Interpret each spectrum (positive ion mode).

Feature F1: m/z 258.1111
10-100%:
86.097 [C5H12N+] 98.984 [H4O4P+] 104.107 [C5H14NO+ choline] 125.000 [C2H6O4P+] 184.075 [C5H15NO4P+ phosphocholine head group]
0-10%:
105.110 126.004 143.011 166.063 [C5H13NO3P+ from *P(=O)([O-])OCC[N+](C)(C)C] 185.077 258.110 [C8H21NO6P+ (precursor)]
-> Neutral formula C8H20NO6P ([M+H]+); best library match Glycero-3-phosphocholine, SMILES [O-]P(=O)(OCC[N+](C)(C)C)OCC(O)CO. Retention 19 s.

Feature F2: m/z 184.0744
10-100%:
98.984 [H4O4P+] 125.000 [C2H6O4P+] 184.074 [C5H15NO4P+ (precursor)]
0-10%:
80.976 86.097 [C5H12N+] 104.107 [C5H14NO+] 116.996 126.005 143.010 166.063 [C5H13NO3P+] 168.102
-> Tentative: Phosphocholine (C5H14NO4P, [M+H]+), C[N+](C)(C)CCOP(=O)([O-])O, or a close isomer. May be an in-source fragment of F1. Retention 20 s.

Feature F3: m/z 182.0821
10-100%:
91.054 [C7H7+] 92.058 95.048 [C6H7O+] 98.985 107.049 [C7H7O+] 118.064 119.049 [C8H7O+] 123.044 [C7H7O2+] 124.048 125.000 136.075 [C8H10NO+]
0-10%:
80.973 86.058 94.040 94.062 94.988 106.065 108.055 109.065 [C7H9O+] 109.086 117.062 118.038 120.052 124.032 135.069 137.928 152.060 165.051
-> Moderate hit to Tyrosine, NC(Cc1ccc(O)cc1)C(=O)O; C9H11NO3 as [M+H]+. The formula is firmer than the structure. Retention 26 s.

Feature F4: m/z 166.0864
10-100%:
91.054 [C7H7+ benzyl/tropylium] 103.054 [C8H7+] 104.057 120.081 [C8H10N+ phenylalanine immonium] 121.084
0-10%:
77.038 79.054 [C6H7+ from *c1ccccc1] 93.069 [C7H9+ from *Cc1ccccc1] 94.073 102.046 107.048 118.067 119.071
-> [M+H]+ of Phenylalanine (C9H11NO2); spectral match. NC(Cc1ccccc1)C(=O)O Isomers are not excluded. Retention 35 s.

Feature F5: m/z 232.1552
10-100%:
85.029 [C4H5O2+] 129.080 144.101 [C7H14NO2+]
0-10%:
44.973 56.054 58.052 74.950 84.080 [C5H10N+] 86.031 97.029 98.977 99.034 104.013 107.048 [C7H7O+] 125.017 128.067 134.902 143.001 145.106 149.016 158.931 161.020 173.085 202.936 204.972 209.951 219.879 232.154 [C11H22NO4+ (precursor)]
-> Ion formula C11H22NO4+; adduct and structure open. Retention 51 s.

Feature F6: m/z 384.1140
10-100%:
136.063 [C5H6N5+] 162.079 [C7H8N5+] 163.079 188.056 192.053 [C7H6N5O2+] 206.071 [C13H8N3+] 234.062 252.073 [C9H10N5O4+]
0-10%:
104.895 123.000 137.058 148.061 151.125 157.010 181.934 184.069 189.056 191.044 191.781 216.049 252.161 253.075 263.975 269.034 279.034 310.991 315.999 384.112 [C14H18N5O8+ (precursor)]
-> C14H17N5O8, [M+H]+: S-N6-succinyladenosine or an isomer (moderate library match). O=C(O)CC(Nc1ncnc2c1ncn2C1OC(CO)C(O)C1O)C(=O)O. Retention 55 s.

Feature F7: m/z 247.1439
10-100%:
117.057 118.065 [C8H8N+] 142.068 143.073 144.079 [C10H10N+] 146.060 [C9H8NO+] 170.061 [C11H8NO+] 188.070 [C11H10NO2+]
0-10%:
81.070 [C6H9+] 91.057 110.109 118.090 119.067 121.094 144.110 144.960 145.081 145.999 147.064 149.072 [C8H9N2O+] 160.074 161.086 162.056 [C9H8NO2+] 172.956 189.002 189.071 198.938 230.984
-> Ion formula C14H19N2O2+; adduct and structure open. Retention 104 s.

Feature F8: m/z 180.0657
10-100%:
77.038 [C6H5+] 80.945 96.970 97.970 105.033 [C7H5O+]
0-10%:
95.982 103.849 106.040 118.943 120.081 131.975 136.076 [C8H10NO+] 142.969 150.006 157.973
-> Ion formula C9H10NO3+; adduct and structure open. Retention 114 s.

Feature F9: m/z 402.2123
10-100%:
102.093 [C5H12NO+] 123.119 145.050 [C6H9O4+] 202.108 [C9H16NO4+] 203.113 402.211 [C19H32NO8+ (precursor)]
0-10%:
48.070 70.066 81.070 85.065 87.921 99.044 [C5H7O2+] 101.021 135.083 146.049 147.050 151.006 156.075 160.061 162.078 202.173 204.110 222.911 286.967 289.096 302.936 304.887 311.956
-> Likely formula C19H31NO8 ([M+H]+, ion C19H32NO8+). Class: Carboxylic acids and derivatives. Retention 154 s.
Candidates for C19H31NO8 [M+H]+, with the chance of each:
- CC1(C)CC(OC(=O)CCC(=O)O)CC(C)(C)N1CCOC(=O)CCC(=O)O (in silico) (0.22)
- not listed (0.78)

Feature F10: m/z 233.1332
10-100%:
91.054 [C7H7+] 92.058 105.069 [C8H9+] 116.061 117.070 [C9H9+] 129.066 153.073 155.063 155.084 156.092 179.087 [C14H11+] 182.066 189.071 [C15H9+] 190.077 191.086 [C15H11+] 192.090 202.079 203.087 [C16H11+] 204.093 205.101 [C16H13+] 215.085 217.101 [C17H13+] 218.108 219.111 233.132 [C18H17+ (precursor)]
0-10%:
103.053 106.075 215.124
-> Ion formula C18H17+; adduct and structure open. Retention 285 s.

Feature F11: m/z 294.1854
10-100%:
91.054 [C7H7+] 92.057 105.070 [C8H9+] 106.074 115.054 [C9H7+] 117.070 [C9H9+] 118.074 129.070 [C10H9+] 141.069 [C11H9+] 153.069 [C12H9+] 155.085 [C12H11+] 178.077 179.085 [C14H11+] 180.089 190.077 191.086 [C15H11+] 192.091 202.080 203.085 204.092 205.101 [C16H13+] 206.106 217.099 218.109 233.133 [C18H17+] 234.133
0-10%:
156.089 219.114
-> Ion formula C20H24NO+; adduct and structure open. Retention 293 s.

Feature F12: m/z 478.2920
10-100%:
95.084 123.118 [C9H15+] 263.239 [C18H31O+] 337.273 [C21H37O3+] 338.275
0-10%:
81.077 83.088 93.071 [C7H9+] 97.123 111.119 119.088 124.999 136.112 [C9H14N+] 137.098 [C9H13O+] 137.130 141.133 149.129 154.865 161.131 [C12H17+] 189.161 215.990 249.083 265.243 280.284 289.257 306.279 [C20H36NO+] 328.866 335.845
-> Lipid: LPE 18:2 (C23H44NO7P, [M+H]+). Retention 375 s.

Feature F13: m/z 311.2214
10-100%:
165.129 [C11H17O+] 275.199 [C18H27O2+] 293.211 [C18H29O3+] 294.215
0-10%:
91.054 [C7H7+] 93.070 [C7H9+] 95.051 97.100 [C7H13+] 107.049 [C7H7O+] 107.085 [C8H11+] 108.056 109.062 109.101 [C8H13+] 121.064 [C8H9O+] 121.101 [C9H13+] 125.096 [C8H13O+] 139.112 [C9H15O+] 145.103 [C11H13+] 149.100 169.067 177.128 [C12H17O+] 199.079 227.066 237.146 247.122 263.090 276.201 295.217
-> Ion formula C18H31O4+; adduct and structure open. Retention 379 s.

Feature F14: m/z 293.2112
10-100%:
121.065 [C8H9O+] 293.211 [C18H29O3+ (precursor)]
0-10%:
84.103 91.055 [C7H7+] 95.049 [C6H7O+] 95.084 [C7H11+] 97.100 [C7H13+] 105.068 107.047 108.057 109.065 [C7H9O+] 119.087 [C9H11+] 123.079 133.100 [C10H13+] 135.079 [C9H11O+] 135.114 147.081 [C10H11O+] 149.096 [C10H13O+] 151.113 [C10H15O+] 164.120 165.129 [C11H17O+] 175.110 177.128 [C12H17O+] 223.131 [C13H19O3+] 236.144 237.148 [C14H21O3+] 247.122 275.197
-> Ion formula C18H29O3+; adduct and structure open. Retention 380 s.

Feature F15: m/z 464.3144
10-100%:
155.012 292.300 [C20H38N+] 293.303 310.310 [C20H40NO+] 390.275 [C20H41NO4P+] 464.311 [C23H47NO6P+ (precursor)]
0-10%:
87.988 89.065 93.066 98.985 99.003 109.100 [C8H13+] 121.101 [C9H13+] 123.117 [C9H15+] 131.047 133.089 137.126 148.910 196.214 222.217 226.878 250.263 260.073 285.867 311.314 385.292 391.284 446.306 [C23H45NO5P+]
-> Likely formula C23H46NO6P ([M+H]+, ion C23H47NO6P+). Retention 413 s.
Candidates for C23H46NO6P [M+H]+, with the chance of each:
- CCCCCC=CCC=CCCCCCCCCNCCOP(=O)(O)OCC(O)CO (in silico) (0.14)
- not listed (0.86)

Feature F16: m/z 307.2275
10-100%:
91.054 [C7H7+] 93.071 [C7H9+] 95.086 [C7H11+] 105.070 [C8H9+] 107.049 [C7H7O+] 107.085 [C8H11+] 109.063 109.101 [C8H13+] 116.062 117.070 [C9H9+] 119.084 [C9H11+] 121.100 [C9H13+] 131.085 [C10H11+] 135.080 [C9H11O+] 137.097 [C9H13O+] 142.081 143.087 [C11H11+] 145.102 [C11H13+] 147.121 149.098 [C10H13O+] 149.133 [C11H17+] 155.089 159.120 161.094 164.113 177.131 219.175 [C15H23O+] 220.179
-> Ion formula C19H31O3+; adduct and structure open. Retention 455 s.

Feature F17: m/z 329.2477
10-100%:
77.035 81.072 91.053 [C7H7+] 93.069 [C7H9+] 95.085 [C7H11+] 99.080 [C6H11O+] 105.069 [C8H9+] 107.086 [C8H11+] 119.085 [C9H11+] 121.102 [C9H13+] 131.084 133.100 [C10H13+] 135.117 [C10H15+] 143.084 [C11H11+] 145.102 [C11H13+] 147.117 [C11H15+] 148.120 149.130 153.126 [C10H17O+] 159.117 [C12H15+] 163.113 [C11H15O+] 163.148 [C12H19+] 165.128 [C11H17O+] 173.133 [C13H17+] 181.158 [C12H21O+] 243.211 [C18H27+] 261.220 [C18H29O+] 279.229
-> Ion formula C22H33O2+; adduct and structure open. Retention 489 s.

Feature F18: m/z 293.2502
10-100%:
77.039 [C6H5+] 81.069 [C6H9+] 93.069 [C7H9+] 95.087 [C7H11+] 96.087 105.070 [C8H9+] 107.086 [C8H11+] 109.102 [C8H13+] 110.106 119.085 [C9H11+] 121.103 [C9H13+] 123.119 131.086 [C10H11+] 132.092 133.101 [C10H13+] 135.082 [C9H11O+] 135.117 [C10H15+] 136.118 137.132 [C10H17+] 145.102 [C11H13+] 147.117 [C11H15+] 149.133 [C11H17+] 159.117 [C12H15+] 163.150 [C12H19+] 173.133 177.129 [C12H17O+] 187.151 243.212 [C18H27+]
-> Likely formula C19H32O2 ([M+H]+, ion C19H33O2+). Retention 533 s.

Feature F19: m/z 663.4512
10-100%:
439.206 [C26H32O4P+] 495.266 [C30H40O4P+] 496.267 551.327 [C34H48O4P+] 552.329 607.390 [C38H56O4P+] 608.392 663.453 [C42H64O4P+ (precursor)]
0-10%:
112.011 121.063 161.093 198.178 247.201 343.853 383.142 [C22H24O4P+] 384.144 385.783 433.069 440.208 474.255 474.917 493.471 495.326 497.273 530.355 553.331 555.293 609.396
-> Putatively Tris(2,4-di-tert-butylphenyl)phosphate (C42H63O4P, [M+H]+): CC(C)(C)c1ccc(OP(=O)(Oc2ccc(C(C)(C)C)cc2C(C)(C)C)Oc2ccc(C(C)(C)C)cc2C(C)(C)C)c(C(C)(C)C)c1 No standard was run, so an isomer is possible. Retention 690 s.

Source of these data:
Organism: Homo sapiens
Acquired on: maXis
Study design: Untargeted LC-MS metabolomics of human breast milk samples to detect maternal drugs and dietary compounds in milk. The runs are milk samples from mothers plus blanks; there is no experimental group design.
Method: RPLC positive mode, maXis impact HD
Material: breast milk
Study: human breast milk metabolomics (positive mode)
Keywords: breast milk, prenatal, drugs
